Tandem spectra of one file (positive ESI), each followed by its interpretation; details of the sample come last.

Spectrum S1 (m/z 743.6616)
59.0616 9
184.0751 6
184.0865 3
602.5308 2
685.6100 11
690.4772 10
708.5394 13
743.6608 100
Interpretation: No annotation. Eluted at 541 s.

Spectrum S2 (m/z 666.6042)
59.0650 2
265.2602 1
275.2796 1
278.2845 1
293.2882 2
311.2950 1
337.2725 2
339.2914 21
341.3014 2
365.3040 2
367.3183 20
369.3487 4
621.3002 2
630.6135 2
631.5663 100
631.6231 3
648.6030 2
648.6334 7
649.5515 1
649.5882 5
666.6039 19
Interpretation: DG 18:1_20:1, C41H76O5, [M+NH4]+; diacylglycerol by its class-specific fragments. Eluted at 516 s.
Assigned peaks: 339.2914: C21H39O3+ | 631.5663: C41H75O4+ loss of H2O + NH3 | 666.6039: C41H80NO5+ precursor

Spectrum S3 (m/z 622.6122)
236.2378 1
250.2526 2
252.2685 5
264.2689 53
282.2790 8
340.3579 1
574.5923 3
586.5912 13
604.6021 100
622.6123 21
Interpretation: Fragments are those of a ceramide. Mass fits Cer 18:1;O2/22:0, C40H79NO3, as [M+H]+. Eluted at 510 s.
Assigned peaks: 252.2685: C17H34N+ | 264.2689: C18H34N+ | 282.2790: C18H36NO+ | 586.5912: C40H76NO+ loss of 2 H2O | 604.6021: C40H78NO2+ loss of H2O | 622.6123: C40H80NO3+ precursor

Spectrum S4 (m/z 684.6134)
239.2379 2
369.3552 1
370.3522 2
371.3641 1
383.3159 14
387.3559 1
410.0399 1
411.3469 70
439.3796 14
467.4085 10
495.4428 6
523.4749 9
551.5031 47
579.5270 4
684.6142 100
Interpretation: Level 3: TG 38:0 | C41H78O6 | [M+NH4]+. Sum composition; the individual chains are not resolved. Eluted at 552 s.
Assigned peaks: 383.3159: C23H43O4+ | 411.3469: C25H47O4+ | 439.3796: C27H51O4+ | 467.4085: C29H55O4+ | 495.4428: C31H59O4+ | 523.4749: C33H63O4+ | 551.5031: C35H67O4+ | 684.6142: C41H82NO6+ precursor

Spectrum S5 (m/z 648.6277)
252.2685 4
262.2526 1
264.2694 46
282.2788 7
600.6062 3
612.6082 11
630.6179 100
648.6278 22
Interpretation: ceramide; Cer 18:1;O2/24:1; C42H81NO3; [M+H]+. Eluted at 513 s.
Assigned peaks: 252.2685: C17H34N+ | 264.2694: C18H34N+ | 282.2788: C18H36NO+ | 612.6082: C42H78NO+ loss of 2 H2O | 630.6179: C42H80NO2+ loss of H2O | 648.6278: C42H82NO3+ precursor

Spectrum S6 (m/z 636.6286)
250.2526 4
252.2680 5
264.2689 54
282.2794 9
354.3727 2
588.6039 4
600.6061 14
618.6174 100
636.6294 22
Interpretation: Lipid: Cer 18:1;O2/23:0 (C41H81NO3, [M+H]+). Eluted at 523 s.
Assigned peaks: 250.2526: C17H32N+ | 252.2680: C17H34N+ | 264.2689: C18H34N+ | 282.2794: C18H36NO+ | 600.6061: C41H78NO+ loss of 2 H2O | 618.6174: C41H80NO2+ loss of H2O | 636.6294: C41H82NO3+ precursor

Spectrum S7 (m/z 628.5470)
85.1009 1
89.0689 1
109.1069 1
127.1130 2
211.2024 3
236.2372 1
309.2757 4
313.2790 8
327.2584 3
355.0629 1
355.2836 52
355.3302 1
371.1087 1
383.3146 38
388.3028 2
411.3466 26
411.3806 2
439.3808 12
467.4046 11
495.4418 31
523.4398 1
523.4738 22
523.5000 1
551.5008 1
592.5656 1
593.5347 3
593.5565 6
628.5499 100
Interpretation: [M+NH4]+ of TG 34:0, C37H70O6 (rule-based lipid annotation). Eluted at 501 s.
Assigned peaks: 313.2790: C22H35N+• | 355.2836: C21H39O4+ | 383.3146: C23H43O4+ | 411.3466: C25H47O4+ | 439.3808: C27H51O4+ | 495.4418: C31H59O4+ | 523.4738: C33H63O4+ | 628.5499: C37H74NO6+ precursor

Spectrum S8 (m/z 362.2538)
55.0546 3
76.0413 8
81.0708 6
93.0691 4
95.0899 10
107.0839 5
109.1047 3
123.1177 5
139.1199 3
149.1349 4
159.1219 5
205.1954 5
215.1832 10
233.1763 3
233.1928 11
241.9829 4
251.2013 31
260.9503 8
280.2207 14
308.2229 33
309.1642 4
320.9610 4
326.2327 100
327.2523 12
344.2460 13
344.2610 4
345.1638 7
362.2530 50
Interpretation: Ion C18H36NO6+, likely [M+H]+ of C18H35NO6; structure open. Likely class: Carboxylic acids and derivatives. Estimated probability 0.96. Eluted at 520 s.
Assigned peaks: 81.0708: C6H9+ | 93.0691: C7H9+ | 123.1177: C9H15+ | 205.1954: C15H25+ | 251.2013: C16H27O2+ | 308.2229: C18H30NO3+ loss of 3 H2O | 326.2327: C18H32NO4+ loss of 2 H2O | 344.2460: C18H34NO5+ loss of H2O | 362.2530: C18H36NO6+ precursor
Candidates for C18H35NO6 [M+H]+, with the chance of each: 19% O=C(O)CNC(=O)CCCCCCCC(O)C(O)CCCCCCO (in silico) | 81% none of these

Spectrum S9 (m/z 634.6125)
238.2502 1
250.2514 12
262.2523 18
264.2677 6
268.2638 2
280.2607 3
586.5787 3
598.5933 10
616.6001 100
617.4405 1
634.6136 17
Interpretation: Ion C41H80NO3+, likely [M+H]+ of C41H79NO3; structure open. Estimated probability 0.99. Eluted at 501 s.
Assigned peaks: 262.2523: C18H32N+ | 264.2677: C18H34N+ | 598.5933: C41H76NO+ loss of 2 H2O | 616.6001: C41H78NO2+ loss of H2O | 634.6136: C41H80NO3+ precursor

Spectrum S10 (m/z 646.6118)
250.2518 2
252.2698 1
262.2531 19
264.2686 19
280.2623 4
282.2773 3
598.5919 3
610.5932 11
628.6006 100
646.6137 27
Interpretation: Ion formula C42H80NO3+; adduct and structure open. Likely class: Sphingolipids. Estimated probability 0.99. Eluted at 493 s.
Assigned peaks: 262.2531: C18H32N+ | 264.2686: C18H34N+ | 610.5932: C42H76NO+ loss of 2 H2O | 628.6006: C42H78NO2+ loss of H2O | 646.6137: C42H80NO3+ precursor

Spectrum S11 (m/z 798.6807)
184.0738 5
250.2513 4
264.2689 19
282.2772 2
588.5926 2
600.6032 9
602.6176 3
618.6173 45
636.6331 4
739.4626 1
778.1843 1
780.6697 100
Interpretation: Ion C47H92NO8+, likely [M+H]+ of C47H91NO8; structure open. Likely class: Sphingolipids. Estimated probability 1.00. Eluted at 494 s.
Assigned peaks: 264.2689: C18H34N+ | 618.6173: C41H80NO2+ | 636.6331: C41H82NO3+ | 780.6697: C47H90NO7+ loss of H2O

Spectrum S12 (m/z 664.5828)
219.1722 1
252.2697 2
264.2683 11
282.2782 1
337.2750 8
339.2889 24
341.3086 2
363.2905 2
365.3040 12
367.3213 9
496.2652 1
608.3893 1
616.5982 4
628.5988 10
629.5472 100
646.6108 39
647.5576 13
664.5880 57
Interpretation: Fragments are those of a diacylglycerol. Mass fits DG 38:3, C41H74O5, as [M+NH4]+. Eluted at 497 s.
Assigned peaks: 264.2683: C18H34N+ | 337.2750: C21H37O3+ | 339.2889: C21H39O3+ | 365.3040: C23H41O3+ | 367.3213: C23H43O3+ | 629.5472: C41H73O4+ loss of H2O + NH3 | 647.5576: C41H75O5+ loss of NH3 | 664.5880: C41H78NO5+ precursor

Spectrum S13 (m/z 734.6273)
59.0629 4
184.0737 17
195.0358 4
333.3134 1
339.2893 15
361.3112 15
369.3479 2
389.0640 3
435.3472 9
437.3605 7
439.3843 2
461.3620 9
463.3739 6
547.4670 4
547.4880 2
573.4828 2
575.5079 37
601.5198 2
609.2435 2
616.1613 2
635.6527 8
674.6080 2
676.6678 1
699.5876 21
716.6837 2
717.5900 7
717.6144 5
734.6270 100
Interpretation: triacylglycerol; TG 42:3; C45H80O6; [M+NH4]+. Eluted at 547 s.
Assigned peaks: 339.2893: C21H39O3+ | 361.3112: C24H41O2+ | 435.3472: C27H47O4+ | 437.3605: C27H49O4+ | 461.3620: C29H49O4+ | 575.5079: C37H67O4+ | 601.5198: C39H69O4+ | 674.6080: C43H80NO4+ loss of C2H4O2 | 734.6270: C45H84NO6+ precursor

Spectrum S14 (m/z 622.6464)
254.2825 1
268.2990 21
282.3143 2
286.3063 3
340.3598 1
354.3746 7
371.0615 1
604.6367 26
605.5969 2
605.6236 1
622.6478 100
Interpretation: Ion C41H84NO2+, likely [M+H]+ of C41H83NO2; structure open. Likely class: Fatty Acyls. Estimated probability 0.98. Eluted at 549 s.
Assigned peaks: 268.2990: C18H38N+ | 282.3143: C19H40N+ | 340.3598: C22H46NO+ | 354.3746: C23H48NO+ | 604.6367: C41H82NO+ loss of H2O | 605.6236: C41H81O2+ loss of NH3 | 622.6478: C41H84NO2+ precursor
Candidates for C41H83NO2 [M+H]+, with the chance of each: 19% CCCCCCCCCCCCCCCCCCCCCCC(=O)NC(C)C(O)CCCCCCCCCCCCCCC (in silico) | 81% none of these

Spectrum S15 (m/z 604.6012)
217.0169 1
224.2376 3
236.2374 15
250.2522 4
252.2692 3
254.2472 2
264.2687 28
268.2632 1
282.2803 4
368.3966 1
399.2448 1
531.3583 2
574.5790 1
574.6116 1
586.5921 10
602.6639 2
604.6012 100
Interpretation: Ion formula C40H78NO2+; adduct and structure open. Likely class: Sphingolipids. Estimated probability 0.99. Eluted at 513 s.
Assigned peaks: 224.2376: C15H30N+ | 236.2374: C16H30N+ | 250.2522: C17H32N+ | 252.2692: C17H34N+ | 254.2472: C16H32NO+ | 264.2687: C18H34N+ | 282.2803: C18H36NO+ | 586.5921: C40H76NO+ loss of H2O | 604.6012: C40H78NO2+ precursor

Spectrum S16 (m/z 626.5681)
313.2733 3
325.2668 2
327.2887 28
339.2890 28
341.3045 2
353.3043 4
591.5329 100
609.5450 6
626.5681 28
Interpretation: Level 3: DG 17:0_18:1 | C38H72O5 | [M+NH4]+. Eluted at 496 s.
Assigned peaks: 327.2887: C20H39O3+ | 339.2890: C21H39O3+ | 591.5329: C38H71O4+ loss of H2O + NH3 | 609.5450: C38H73O5+ loss of NH3 | 626.5681: C38H76NO5+ precursor

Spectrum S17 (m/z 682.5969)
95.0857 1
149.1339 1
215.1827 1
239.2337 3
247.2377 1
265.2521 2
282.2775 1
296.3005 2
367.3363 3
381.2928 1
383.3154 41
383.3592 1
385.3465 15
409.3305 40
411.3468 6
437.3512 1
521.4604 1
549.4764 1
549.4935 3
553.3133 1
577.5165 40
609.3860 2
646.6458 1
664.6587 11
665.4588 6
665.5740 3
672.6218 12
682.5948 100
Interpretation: Level 3: TG 38:1 | C41H76O6 | [M+NH4]+. Eluted at 536 s.
Assigned peaks: 265.2521: C18H33O+ | 367.3363: C27H43+ | 383.3154: C23H43O4+ | 409.3305: C25H45O4+ | 411.3468: C25H47O4+ | 577.5165: C37H69O4+ | 665.5740: C41H77O6+ loss of NH3 | 682.5948: C41H80NO6+ precursor

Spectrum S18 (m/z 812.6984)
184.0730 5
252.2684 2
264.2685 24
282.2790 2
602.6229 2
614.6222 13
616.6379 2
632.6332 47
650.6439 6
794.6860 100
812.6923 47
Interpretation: Ion C48H94NO8+, likely [M+H]+ of C48H93NO8; structure open. Likely class: Sphingolipids. Estimated probability 1.00. Eluted at 507 s.
Assigned peaks: 264.2685: C18H34N+ | 614.6222: C42H80NO+ | 632.6332: C42H82NO2+ | 650.6439: C42H84NO3+ | 794.6860: C48H92NO7+ loss of H2O | 812.6923: C48H94NO8+ precursor

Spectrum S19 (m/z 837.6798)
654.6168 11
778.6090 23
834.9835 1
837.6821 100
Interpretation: [M+Na]+ of SM 42:1;O2, C47H95N2O6P. Estimated probability 0.94. Eluted at 503 s.
Assigned peaks: 778.6090: C44H86NNaO6P+ loss of C3H9N | 837.6821: C47H95N2NaO6P+ precursor

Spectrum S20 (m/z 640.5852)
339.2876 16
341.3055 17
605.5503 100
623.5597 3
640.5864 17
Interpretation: Ion C39H78NO5+, likely [M+NH4]+ of C39H74O5; structure open. Likely class: Glycerolipids. Estimated probability 1.00. Eluted at 513 s.
Assigned peaks: 339.2876: C21H39O3+ | 341.3055: C21H41O3+ | 605.5503: C39H73O4+ loss of H2O + NH3 | 640.5864: C39H78NO5+ precursor

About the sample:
Source: Homo sapiens
Sample metadata: treatment: before aromatase inhibitor therapy; material: serum; clinical group: no significant arthralgia, stayed on therapy; time: baseline; method: positive mode
Dataset: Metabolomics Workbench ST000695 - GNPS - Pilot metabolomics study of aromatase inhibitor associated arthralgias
